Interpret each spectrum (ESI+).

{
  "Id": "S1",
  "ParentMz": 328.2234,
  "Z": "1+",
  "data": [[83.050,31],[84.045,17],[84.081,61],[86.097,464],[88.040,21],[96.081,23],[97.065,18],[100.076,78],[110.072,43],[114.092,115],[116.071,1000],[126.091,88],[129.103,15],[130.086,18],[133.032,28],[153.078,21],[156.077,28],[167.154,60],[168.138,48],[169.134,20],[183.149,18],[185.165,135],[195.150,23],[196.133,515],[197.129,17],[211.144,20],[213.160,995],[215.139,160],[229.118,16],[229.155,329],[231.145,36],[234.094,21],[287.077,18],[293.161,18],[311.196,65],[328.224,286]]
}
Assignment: C16H30N3O4+; most likely C16H29N3O4 as [M+H]+. No structure assigned. (p = 0.96). Retention time: 20 s.
Peak formulas, by exact mass: 84.081: C5H10N+ | 86.097: C5H12N+ | 100.076: C5H10NO+ | 110.072: C5H8N3+ | 114.092: C6H12NO+ | 116.071: C5H10NO2+ | 126.091: C7H12NO+ | 167.154: C10H19N2+ | 168.138: C10H18NO+ | 185.165: C10H21N2O+ | 196.133: C11H18NO2+ | 213.160: C11H21N2O2+ | 215.139: C10H19N2O3+ | 229.155: C11H21N2O3+ (C5H9NO lost) | 311.196: C16H27N2O4+ (NH3 lost) | 328.224: C16H30N3O4+ (precursor)
Candidates for C16H29N3O4 [M+H]+, with the chance of each: Val-Leu-Pro, CC(C)CC(NC(=O)C(N)C(C)C)C(=O)N1CCCC1C(=O)O (15%) | Val-Ile-Pro, CCC(C)C(NC(=O)C(N)C(C)C)C(=O)N1CCCC1C(=O)O (10%) | Ile-Val-Pro, CCC(C)C(N)C(=O)NC(C(=O)N1CCCC1C(=O)O)C(C)C (5%) | Leu-Val-Pro, CC(C)CC(N)C(=O)NC(C(=O)N1CCCC1C(=O)O)C(C)C (5%) | none of these (65%)

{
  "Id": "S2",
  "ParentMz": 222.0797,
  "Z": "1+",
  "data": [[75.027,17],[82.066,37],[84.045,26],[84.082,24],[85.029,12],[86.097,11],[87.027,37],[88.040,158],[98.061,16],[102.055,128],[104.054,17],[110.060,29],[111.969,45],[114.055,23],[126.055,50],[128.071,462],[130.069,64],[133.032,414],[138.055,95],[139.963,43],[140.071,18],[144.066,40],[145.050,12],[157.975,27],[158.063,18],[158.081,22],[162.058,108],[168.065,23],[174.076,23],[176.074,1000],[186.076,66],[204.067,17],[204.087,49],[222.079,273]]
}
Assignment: C8H16NO4S+; most likely C8H15NO4S as [M+H]+. No structure assigned. Likely class: Carboxylic acids and derivatives. (p = 0.99). Retention time: 26 s.
Peak formulas, by exact mass: 88.040: C3H6NO2+ | 102.055: C4H8NO2+ | 126.055: C6H8NO2+ (C2H8O2S lost) | 128.071: C6H10NO2+ (C2H6O2S lost) | 130.069: C6H12NS+ (C2H4O4 lost) | 133.032: C5H9O2S+ (C3H7NO2 lost) | 138.055: C7H8NO2+ (CH8O2S lost) | 162.058: C6H12NO2S+ (C2H4O2 lost) | 176.074: C7H14NO2S+ (CH2O2 lost) | 186.076: C8H12NO4+ (H4S lost) | 222.079: C8H16NO4S+ (precursor)
Candidates for C8H15NO4S [M+H]+, with the chance of each: 2-(1-carboxyethylamino)-4-methylsulfanylbutanoic acid, CSCCC(NC(C)C(=O)O)C(=O)O (49%) | none of these (51%)

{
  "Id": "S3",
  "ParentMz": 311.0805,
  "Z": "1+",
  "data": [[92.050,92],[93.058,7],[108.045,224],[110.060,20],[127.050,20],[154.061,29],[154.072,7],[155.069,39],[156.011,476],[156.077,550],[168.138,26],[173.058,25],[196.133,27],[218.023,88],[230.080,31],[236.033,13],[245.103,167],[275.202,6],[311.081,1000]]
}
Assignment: C12H14N4O4S, seen as [M+H]+. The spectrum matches Sulfadimethoxine, c1cc(S(=O)(=O)Nc2cc(OC)nc(OC)n2)ccc1N (MSI level 2). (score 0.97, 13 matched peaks). Retention time: 211 s.
Peak formulas, by exact mass: 92.050: C6H6N+ | 108.045: C6H6NO+ | 110.060: C6H8NO+ | 127.050: C5H7N2O2+ | 154.061: C6H8N3O2+ | 156.011: C6H6NO2S+ | 156.077: C6H10N3O2+ | 218.023: C6H8N3O4S+ (C6H7N lost) | 245.103: C12H13N4O2+ (H2O2S lost) | 311.081: C12H15N4O4S+ (precursor)

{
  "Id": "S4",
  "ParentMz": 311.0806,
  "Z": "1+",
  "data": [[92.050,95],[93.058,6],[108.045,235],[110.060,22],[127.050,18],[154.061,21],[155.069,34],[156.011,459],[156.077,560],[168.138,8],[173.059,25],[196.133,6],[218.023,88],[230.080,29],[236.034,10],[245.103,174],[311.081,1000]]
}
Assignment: Level 2: Sulfadimethoxine | C12H14N4O4S | [M+H]+ | c1cc(N)ccc1S(=O)(=O)Nc1cc(OC)nc(OC)n1. Compound class: Benzenoids > Benzene and substituted derivatives. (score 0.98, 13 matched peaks). Retention time: 217 s.
Peak formulas, by exact mass: 92.050: C6H6N+ | 108.045: C6H6NO+ | 110.060: C6H8NO+ | 127.050: C5H7N2O2+ | 154.061: C6H8N3O2+ | 156.011: C6H6NO2S+ | 156.077: C6H10N3O2+ | 218.023: C6H8N3O4S+ (C6H7N lost) | 245.103: C12H13N4O2+ (H2O2S lost) | 311.081: C12H15N4O4S+ (precursor)

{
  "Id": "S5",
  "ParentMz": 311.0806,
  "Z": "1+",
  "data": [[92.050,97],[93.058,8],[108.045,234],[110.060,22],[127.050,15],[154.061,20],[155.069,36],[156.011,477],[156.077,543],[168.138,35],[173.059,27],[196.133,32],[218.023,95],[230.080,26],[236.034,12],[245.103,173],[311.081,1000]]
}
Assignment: C12H14N4O4S, seen as [M+H]+. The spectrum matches Sulfadimethoxine, COc1cc(NS(=O)(=O)c2ccc(N)cc2)nc(OC)n1 (MSI level 2). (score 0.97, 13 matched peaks). Retention time: 222 s.
Peak formulas, by exact mass: 92.050: C6H6N+ | 108.045: C6H6NO+ | 110.060: C6H8NO+ | 127.050: C5H7N2O2+ | 154.061: C6H8N3O2+ | 156.011: C6H6NO2S+ | 156.077: C6H10N3O2+ | 218.023: C6H8N3O4S+ (C6H7N lost) | 245.103: C12H13N4O2+ (H2O2S lost) | 311.081: C12H15N4O4S+ (precursor)

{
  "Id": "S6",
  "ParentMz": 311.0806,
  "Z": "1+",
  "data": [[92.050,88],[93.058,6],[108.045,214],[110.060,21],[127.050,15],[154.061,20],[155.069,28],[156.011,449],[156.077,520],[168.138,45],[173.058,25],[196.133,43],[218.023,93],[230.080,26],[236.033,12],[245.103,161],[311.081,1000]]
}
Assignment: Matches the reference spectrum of Sulfadimethoxine. Formula C12H14N4O4S, ion [M+H]+, structure COc1cc(NS(=O)(=O)c2ccc(N)cc2)nc(OC)n1. Belongs to Benzene and substituted derivatives. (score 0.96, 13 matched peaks). Retention time: 227 s.
Peak formulas, by exact mass: 92.050: C6H6N+ | 108.045: C6H6NO+ | 110.060: C6H8NO+ | 127.050: C5H7N2O2+ | 154.061: C6H8N3O2+ | 156.011: C6H6NO2S+ | 156.077: C6H10N3O2+ | 218.023: C6H8N3O4S+ (C6H7N lost) | 245.103: C12H13N4O2+ (H2O2S lost) | 311.081: C12H15N4O4S+ (precursor)

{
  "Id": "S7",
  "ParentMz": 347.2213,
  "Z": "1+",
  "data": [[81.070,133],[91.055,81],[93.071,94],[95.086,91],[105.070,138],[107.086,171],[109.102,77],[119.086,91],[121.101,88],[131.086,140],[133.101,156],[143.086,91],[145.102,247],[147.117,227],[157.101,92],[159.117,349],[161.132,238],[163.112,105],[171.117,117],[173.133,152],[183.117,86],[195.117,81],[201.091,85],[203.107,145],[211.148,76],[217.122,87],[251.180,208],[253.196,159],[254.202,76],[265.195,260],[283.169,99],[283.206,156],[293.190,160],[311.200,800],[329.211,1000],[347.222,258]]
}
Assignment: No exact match. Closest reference: Digitoxigenin, CC12CCC(O)CC1CCC1C2CCC2(C)C(C3=CC(=O)OC3)CCC12O ([M+H]+ 375.2530), shifted by -28.0313 (-C2H4). Likely C21H30O4, observed as [M+H]+. The scaffold is a hypothesis. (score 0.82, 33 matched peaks). Retention time: 228 s.
Peak formulas, by exact mass: 81.070: C6H9+ | 91.055: C7H7+ | 93.071: C7H9+ | 95.086: C7H11+ | 105.070: C8H9+ | 107.086: C8H11+ | 109.102: C8H13+ | 119.086: C9H11+ | 131.086: C10H11+ | 133.101: C10H13+ | 143.086: C11H11+ | 145.102: C11H13+ | 147.117: C11H15+ | 157.101: C12H13+ | 159.117: C12H15+ | 161.132: C12H17+ | 171.117: C13H15+ | 173.133: C13H17+ | 183.117: C14H15+ | 203.107: C13H15O2+ | 217.122: C14H17O2+ | 251.180: C19H23+ (C2H8O4 lost) | 265.195: C20H25+ (CH6O4 lost) | 293.190: C21H25O+ (3 H2O lost) | 311.200: C21H27O2+ (2 H2O lost) | 329.211: C21H29O3+ (H2O lost) | 347.222: C21H31O4+ (precursor)

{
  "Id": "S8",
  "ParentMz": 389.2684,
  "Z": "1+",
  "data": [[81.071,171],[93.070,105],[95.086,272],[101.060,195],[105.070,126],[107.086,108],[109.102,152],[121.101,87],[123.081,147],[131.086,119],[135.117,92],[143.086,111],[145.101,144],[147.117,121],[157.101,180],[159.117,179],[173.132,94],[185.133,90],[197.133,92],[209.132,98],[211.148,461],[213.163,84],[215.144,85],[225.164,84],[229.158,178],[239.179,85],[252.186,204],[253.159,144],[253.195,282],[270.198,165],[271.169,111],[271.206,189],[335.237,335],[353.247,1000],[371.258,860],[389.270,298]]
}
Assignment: Ion formula C24H37O4+; adduct and structure open. Likely class: Steroids and steroid derivatives. (p = 1.00). Retention time: 235 s.
Peak formulas, by exact mass: 81.071: C6H9+ | 93.070: C7H9+ | 95.086: C7H11+ | 101.060: C5H9O2+ | 105.070: C8H9+ | 107.086: C8H11+ | 109.102: C8H13+ | 123.081: C8H11O+ | 131.086: C10H11+ | 135.117: C10H15+ | 143.086: C11H11+ | 145.101: C11H13+ | 147.117: C11H15+ | 157.101: C12H13+ | 159.117: C12H15+ | 173.132: C13H17+ | 185.133: C14H17+ | 197.133: C15H17+ | 209.132: C16H17+ | 211.148: C16H19+ | 213.163: C16H21+ | 215.144: C15H19O+ | 225.164: C17H21+ | 229.158: C16H21O+ | 239.179: C18H23+ | 253.195: C19H25+ | 270.198: C19H26O+• | 271.169: C18H23O2+ | 271.206: C19H27O+ | 335.237: C24H31O+ (3 H2O lost) | 353.247: C24H33O2+ (2 H2O lost) | 371.258: C24H35O3+ (H2O lost) | 389.270: C24H37O4+ (precursor)

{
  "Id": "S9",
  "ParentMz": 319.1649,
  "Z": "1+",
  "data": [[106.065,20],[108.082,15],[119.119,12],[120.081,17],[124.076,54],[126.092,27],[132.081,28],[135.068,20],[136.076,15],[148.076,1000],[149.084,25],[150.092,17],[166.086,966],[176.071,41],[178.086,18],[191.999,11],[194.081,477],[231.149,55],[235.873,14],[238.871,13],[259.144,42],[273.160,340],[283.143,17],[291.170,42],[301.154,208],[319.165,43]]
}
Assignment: C17H23N2O4+; most likely C17H22N2O4 as [M+H]+. No structure assigned. (p = 0.95). Retention time: 236 s.
Peak formulas, by exact mass: 124.076: C7H10NO+ | 148.076: C9H10NO+ | 166.086: C9H12NO2+ | 176.071: C10H10NO2+ | 194.081: C10H12NO3+ | 231.149: C14H19N2O+ (C3H4O3 lost) | 259.144: C15H19N2O2+ (C2H4O2 lost) | 273.160: C16H21N2O2+ (CH2O2 lost) | 291.170: C16H23N2O3+ (CO lost) | 301.154: C17H21N2O3+ (H2O lost) | 319.165: C17H23N2O4+ (precursor)

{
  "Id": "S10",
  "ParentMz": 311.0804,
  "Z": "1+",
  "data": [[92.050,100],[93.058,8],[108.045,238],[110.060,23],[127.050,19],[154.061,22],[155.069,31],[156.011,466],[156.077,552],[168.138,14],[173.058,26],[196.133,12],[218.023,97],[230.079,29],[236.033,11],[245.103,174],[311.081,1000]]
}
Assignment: Sulfadimethoxine, C12H14N4O4S, [M+H]+, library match (level 2). SMILES COc1cc(NS(=O)(=O)c2ccc(N)cc2)nc(OC)n1. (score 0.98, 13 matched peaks). Retention time: 237 s.
Peak formulas, by exact mass: 92.050: C6H6N+ | 108.045: C6H6NO+ | 110.060: C6H8NO+ | 127.050: C5H7N2O2+ | 154.061: C6H8N3O2+ | 156.011: C6H6NO2S+ | 156.077: C6H10N3O2+ | 218.023: C6H8N3O4S+ (C6H7N lost) | 245.103: C12H13N4O2+ (H2O2S lost) | 311.081: C12H15N4O4S+ (precursor)

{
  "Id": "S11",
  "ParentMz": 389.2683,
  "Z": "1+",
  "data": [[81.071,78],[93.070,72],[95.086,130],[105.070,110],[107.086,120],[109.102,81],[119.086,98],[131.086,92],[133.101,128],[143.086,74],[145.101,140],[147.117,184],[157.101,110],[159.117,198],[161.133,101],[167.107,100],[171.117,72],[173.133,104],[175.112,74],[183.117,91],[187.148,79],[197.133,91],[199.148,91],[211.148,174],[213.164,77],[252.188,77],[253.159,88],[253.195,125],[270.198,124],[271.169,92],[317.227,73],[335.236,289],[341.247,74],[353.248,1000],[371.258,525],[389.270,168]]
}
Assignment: Ion formula C24H37O4+; adduct and structure open. Likely class: Steroids and steroid derivatives. (p = 1.00). Retention time: 240 s.
Peak formulas, by exact mass: 81.071: C6H9+ | 93.070: C7H9+ | 95.086: C7H11+ | 105.070: C8H9+ | 107.086: C8H11+ | 109.102: C8H13+ | 119.086: C9H11+ | 131.086: C10H11+ | 133.101: C10H13+ | 143.086: C11H11+ | 145.101: C11H13+ | 147.117: C11H15+ | 157.101: C12H13+ | 159.117: C12H15+ | 161.133: C12H17+ | 167.107: C10H15O2+ | 171.117: C13H15+ | 173.133: C13H17+ | 175.112: C12H15O+ | 183.117: C14H15+ | 187.148: C14H19+ | 197.133: C15H17+ | 199.148: C15H19+ | 211.148: C16H19+ | 213.164: C16H21+ | 253.195: C19H25+ | 270.198: C19H26O+• | 271.169: C18H23O2+ | 317.227: C24H29+ (H8O4 lost) | 335.236: C24H31O+ (3 H2O lost) | 353.248: C24H33O2+ (2 H2O lost) | 371.258: C24H35O3+ (H2O lost) | 389.270: C24H37O4+ (precursor)

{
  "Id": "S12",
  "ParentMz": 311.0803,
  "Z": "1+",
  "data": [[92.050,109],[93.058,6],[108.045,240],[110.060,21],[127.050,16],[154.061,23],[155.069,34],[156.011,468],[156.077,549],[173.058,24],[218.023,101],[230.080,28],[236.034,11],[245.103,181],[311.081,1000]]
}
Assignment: Sulfadimethoxine, C12H14N4O4S, [M+H]+, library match (level 2). SMILES COc1cc(NS(=O)(=O)c2ccc(N)cc2)nc(OC)n1. Compound class: Benzenoids / Benzene and substituted derivatives. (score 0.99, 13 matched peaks). Retention time: 242 s.
Peak formulas, by exact mass: 92.050: C6H6N+ | 108.045: C6H6NO+ | 110.060: C6H8NO+ | 127.050: C5H7N2O2+ | 154.061: C6H8N3O2+ | 156.011: C6H6NO2S+ | 156.077: C6H10N3O2+ | 218.023: C6H8N3O4S+ (C6H7N lost) | 245.103: C12H13N4O2+ (H2O2S lost) | 311.081: C12H15N4O4S+ (precursor)

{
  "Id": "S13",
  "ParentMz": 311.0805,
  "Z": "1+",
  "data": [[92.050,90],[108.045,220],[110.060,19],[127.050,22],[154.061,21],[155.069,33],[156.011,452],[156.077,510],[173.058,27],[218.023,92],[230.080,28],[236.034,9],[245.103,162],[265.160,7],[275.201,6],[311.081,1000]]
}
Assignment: Level 2: Sulfadimethoxine | C12H14N4O4S | [M+H]+ | Nc1ccc(S(=O)(=O)Nc2cc(OC)nc(OC)n2)cc1 Stereochemistry is not determined. Belongs to Benzene and substituted derivatives. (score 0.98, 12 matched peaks). Retention time: 247 s.
Peak formulas, by exact mass: 92.050: C6H6N+ | 108.045: C6H6NO+ | 110.060: C6H8NO+ | 127.050: C5H7N2O2+ | 154.061: C6H8N3O2+ | 156.011: C6H6NO2S+ | 156.077: C6H10N3O2+ | 218.023: C6H8N3O4S+ (C6H7N lost) | 245.103: C12H13N4O2+ (H2O2S lost) | 311.081: C12H15N4O4S+ (precursor)

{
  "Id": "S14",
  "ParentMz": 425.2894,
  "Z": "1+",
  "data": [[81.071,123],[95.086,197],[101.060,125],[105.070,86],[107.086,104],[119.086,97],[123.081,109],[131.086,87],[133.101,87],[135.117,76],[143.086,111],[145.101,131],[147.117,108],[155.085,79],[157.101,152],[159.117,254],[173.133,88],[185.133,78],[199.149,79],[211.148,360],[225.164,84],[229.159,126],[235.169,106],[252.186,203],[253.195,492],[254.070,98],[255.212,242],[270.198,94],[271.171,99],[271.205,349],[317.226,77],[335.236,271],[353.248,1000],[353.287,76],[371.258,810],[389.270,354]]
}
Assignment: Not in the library, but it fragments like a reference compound (COCCCOC(=O)CCC(C)C1CCC2C3C(O)CC4CC(O)CCC4(C)C3CC(=O)C12C) offset by -54.0470 = -C4H6. That gives C24H40O6 ([M+H]+). The link is tentative. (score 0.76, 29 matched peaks). Retention time: 250 s.
Peak formulas, by exact mass: 81.071: C6H9+ | 95.086: C7H11+ | 105.070: C8H9+ | 107.086: C8H11+ | 119.086: C9H11+ | 131.086: C10H11+ | 133.101: C10H13+ | 135.117: C10H15+ | 143.086: C11H11+ | 145.101: C11H13+ | 147.117: C11H15+ | 157.101: C12H13+ | 159.117: C12H15+ | 185.133: C14H17+ | 199.149: C15H19+ | 211.148: C16H19+ | 225.164: C17H21+ | 353.248: C24H33O2+ (H8O4 lost) | 371.258: C24H35O3+ (3 H2O lost) | 389.270: C24H37O4+ (2 H2O lost)

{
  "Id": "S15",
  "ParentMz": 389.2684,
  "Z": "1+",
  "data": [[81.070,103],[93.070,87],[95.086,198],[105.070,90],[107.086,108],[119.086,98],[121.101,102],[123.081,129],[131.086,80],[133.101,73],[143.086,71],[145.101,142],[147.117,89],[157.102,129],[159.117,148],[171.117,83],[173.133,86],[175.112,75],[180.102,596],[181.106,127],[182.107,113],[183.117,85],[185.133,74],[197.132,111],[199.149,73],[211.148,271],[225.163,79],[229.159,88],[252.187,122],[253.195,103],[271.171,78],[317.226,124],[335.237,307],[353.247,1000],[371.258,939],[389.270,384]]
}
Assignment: Ion formula C24H37O4+; adduct and structure open. (p = 1.00). Retention time: 251 s.
Peak formulas, by exact mass: 81.070: C6H9+ | 93.070: C7H9+ | 95.086: C7H11+ | 105.070: C8H9+ | 107.086: C8H11+ | 119.086: C9H11+ | 123.081: C8H11O+ | 131.086: C10H11+ | 133.101: C10H13+ | 143.086: C11H11+ | 145.101: C11H13+ | 147.117: C11H15+ | 157.102: C12H13+ | 159.117: C12H15+ | 171.117: C13H15+ | 173.133: C13H17+ | 175.112: C12H15O+ | 183.117: C14H15+ | 185.133: C14H17+ | 197.132: C15H17+ | 199.149: C15H19+ | 211.148: C16H19+ | 229.159: C16H21O+ | 252.187: C19H24+• | 253.195: C19H25+ | 271.171: C18H23O2+ | 317.226: C24H29+ (H8O4 lost) | 335.237: C24H31O+ (3 H2O lost) | 353.247: C24H33O2+ (2 H2O lost) | 371.258: C24H35O3+ (H2O lost) | 389.270: C24H37O4+ (precursor)
Candidates, with the chance of each: 9(11),(5beta)-Cholenic acid-3alpha-ol-12-one, CC(CCC(=O)O)C1CCC2C3CCC4CC(O)CCC4(C)C3=CC(=O)C12C as [M+H]+ (6%) | 3beta,7alpha,12alpha-Trihydroxychol-5-en-24-oic Acid, CC(CCC(=O)O)C1CCC2C3C(O)C=C4CC(O)CCC4(C)C3CC(O)C12C as [M+H-H2O]+ (5%) | none of these (89%)

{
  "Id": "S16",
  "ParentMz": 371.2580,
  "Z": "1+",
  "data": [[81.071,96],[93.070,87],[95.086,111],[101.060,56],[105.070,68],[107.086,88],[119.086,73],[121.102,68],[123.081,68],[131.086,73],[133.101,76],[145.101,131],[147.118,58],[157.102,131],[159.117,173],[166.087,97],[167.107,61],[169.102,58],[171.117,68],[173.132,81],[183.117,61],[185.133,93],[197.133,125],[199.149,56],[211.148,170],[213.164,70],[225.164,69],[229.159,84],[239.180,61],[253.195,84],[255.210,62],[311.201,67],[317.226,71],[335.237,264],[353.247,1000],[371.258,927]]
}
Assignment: Ion formula C24H35O3+; adduct and structure open. Likely class: Steroids and steroid derivatives. (p = 1.00). Retention time: 251 s.
Peak formulas, by exact mass: 81.071: C6H9+ | 93.070: C7H9+ | 95.086: C7H11+ | 101.060: C5H9O2+ | 105.070: C8H9+ | 107.086: C8H11+ | 119.086: C9H11+ | 123.081: C8H11O+ | 131.086: C10H11+ | 133.101: C10H13+ | 145.101: C11H13+ | 147.118: C11H15+ | 157.102: C12H13+ | 159.117: C12H15+ | 167.107: C10H15O2+ | 169.102: C13H13+ | 171.117: C13H15+ | 173.132: C13H17+ | 183.117: C14H15+ | 185.133: C14H17+ | 197.133: C15H17+ | 199.149: C15H19+ | 211.148: C16H19+ | 213.164: C16H21+ | 225.164: C17H21+ | 229.159: C16H21O+ | 239.180: C18H23+ | 253.195: C19H25+ | 255.210: C19H27+ | 311.201: C21H27O2+ (C3H8O lost) | 317.226: C24H29+ (3 H2O lost) | 335.237: C24H31O+ (2 H2O lost) | 353.247: C24H33O2+ (H2O lost) | 371.258: C24H35O3+ (precursor)

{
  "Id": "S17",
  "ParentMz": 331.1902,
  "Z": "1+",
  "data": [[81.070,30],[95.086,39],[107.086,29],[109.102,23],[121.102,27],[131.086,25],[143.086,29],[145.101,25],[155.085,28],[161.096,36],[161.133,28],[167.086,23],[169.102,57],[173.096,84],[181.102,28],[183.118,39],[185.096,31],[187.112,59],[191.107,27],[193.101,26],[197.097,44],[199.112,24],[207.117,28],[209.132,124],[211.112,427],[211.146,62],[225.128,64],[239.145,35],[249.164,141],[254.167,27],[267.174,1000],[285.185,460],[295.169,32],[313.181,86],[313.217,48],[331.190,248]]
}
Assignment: Ion formula C20H27O4+; adduct and structure open. Likely class: Prenol lipids. (p = 1.00). Retention time: 252 s.
Peak formulas, by exact mass: 169.102: C13H13+ | 173.096: C12H13O+ | 187.112: C13H15O+ | 197.097: C14H13O+ | 209.132: C16H17+ | 211.112: C15H15O+ | 225.128: C16H17O+ | 249.164: C19H21+ (CH6O4 lost) | 267.174: C19H23O+ (CH2O2 + H2O lost) | 285.185: C19H25O2+ (CH2O2 lost) | 313.181: C20H25O3+ (H2O lost) | 331.190: C20H27O4+ (precursor)

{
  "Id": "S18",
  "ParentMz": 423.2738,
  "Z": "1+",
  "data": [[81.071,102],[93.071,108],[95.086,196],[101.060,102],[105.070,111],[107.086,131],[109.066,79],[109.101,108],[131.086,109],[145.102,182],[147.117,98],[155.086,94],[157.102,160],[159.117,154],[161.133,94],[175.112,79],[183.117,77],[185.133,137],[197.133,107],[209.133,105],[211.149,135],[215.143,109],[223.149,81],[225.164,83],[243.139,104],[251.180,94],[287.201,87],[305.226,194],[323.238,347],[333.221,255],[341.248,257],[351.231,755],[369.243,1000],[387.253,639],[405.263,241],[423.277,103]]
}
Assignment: Level 3: related to the [M+H]+ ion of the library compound, CCC(CO)OC(=O)CCC(C)C1CCC2C3C(=O)CC4CC(O)CCC4(C)C3CC(=O)C12C, with -C4H6 (-54.0470 Da). Likely C24H38O6, observed as [M+H]+. The link is tentative. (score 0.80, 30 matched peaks). Retention time: 255 s.
Peak formulas, by exact mass: 93.071: C7H9+ | 95.086: C7H11+ | 105.070: C8H9+ | 107.086: C8H11+ | 109.066: C7H9O+ | 131.086: C10H11+ | 145.102: C11H13+ | 147.117: C11H15+ | 155.086: C12H11+ | 157.102: C12H13+ | 159.117: C12H15+ | 175.112: C12H15O+ | 183.117: C14H15+ | 185.133: C14H17+ | 197.133: C15H17+ | 209.133: C16H17+ | 211.149: C16H19+ | 215.143: C15H19O+ | 223.149: C17H19+ | 287.201: C19H27O2+ | 305.226: C23H29+ | 323.238: C23H31O+ | 333.221: C24H29O+ (H10O5 lost) | 341.248: C23H33O2+ (CH6O4 lost) | 351.231: C24H31O2+ (H8O4 lost) | 369.243: C24H33O3+ (3 H2O lost) | 387.253: C24H35O4+ (2 H2O lost) | 405.263: C24H37O5+ (H2O lost) | 423.277: C24H39O6+ (precursor)

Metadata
Organism: Mus musculus
Mass spectrometer: Q Exactive
Extract: methanol-water (4:1)
Method: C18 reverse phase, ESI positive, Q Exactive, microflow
Health: healthy
Treatment: normal diet (control)
Time: day 82
Material: feces
Diet phase: returned to normal diet
Dataset: 09182020 Mouse diet study microflow
MassIVE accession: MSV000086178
